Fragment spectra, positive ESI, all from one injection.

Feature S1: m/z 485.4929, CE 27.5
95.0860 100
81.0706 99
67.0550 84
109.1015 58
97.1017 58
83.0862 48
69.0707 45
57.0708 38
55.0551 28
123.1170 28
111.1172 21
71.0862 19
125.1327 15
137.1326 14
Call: Ion C31H65O3+, likely [M+H]+ of C31H64O3; structure open. Class: Fatty Acyls.
Peak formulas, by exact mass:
  55.0551 C4H7+
  57.0708 C4H9+
  67.0550 C5H7+
  69.0707 C5H9+
  71.0862 C5H11+
  81.0706 C6H9+
  83.0862 C6H11+
  95.0860 C7H11+
  97.1017 C7H13+
  109.1015 C8H13+
  111.1172 C8H15+
  123.1170 C9H15+
  125.1327 C9H17+
  137.1326 C10H17+

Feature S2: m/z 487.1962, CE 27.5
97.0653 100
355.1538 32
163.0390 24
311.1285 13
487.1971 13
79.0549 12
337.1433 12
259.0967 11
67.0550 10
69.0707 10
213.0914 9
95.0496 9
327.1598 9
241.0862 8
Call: Composition C26H31O9+; not identified further.
Peak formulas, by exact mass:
  67.0550 C5H7+
  69.0707 C5H9+
  79.0549 C6H7+
  95.0496 C6H7O+
  97.0653 C6H9O+
  163.0390 C9H7O3+
  213.0914 C14H13O2+
  241.0862 C15H13O3+
  259.0967 C15H15O4+
  311.1285 C19H19O4+
  327.1598 C20H23O4+
  337.1433 C21H21O4+
  355.1538 C21H23O5+
  487.1971 C26H31O9+ precursor

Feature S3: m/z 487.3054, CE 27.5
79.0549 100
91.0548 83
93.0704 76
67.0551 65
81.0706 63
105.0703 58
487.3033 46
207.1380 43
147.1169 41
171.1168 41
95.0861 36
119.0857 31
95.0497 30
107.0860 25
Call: Composition C29H43O6+; not identified further.
Peak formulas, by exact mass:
  67.0551 C5H7+
  79.0549 C6H7+
  81.0706 C6H9+
  91.0548 C7H7+
  93.0704 C7H9+
  95.0497 C6H7O+
  95.0861 C7H11+
  105.0703 C8H9+
  107.0860 C8H11+
  119.0857 C9H11+
  147.1169 C11H15+
  171.1168 C13H15+
  207.1380 C13H19O2+
  487.3033 C29H43O6+ precursor

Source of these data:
Organism listed for the study: Liriodendron chinense
MS platform: Q Exactive
Dataset: Reference metabolome of Liriodendron chinense, several tissues, redundant spectra removed
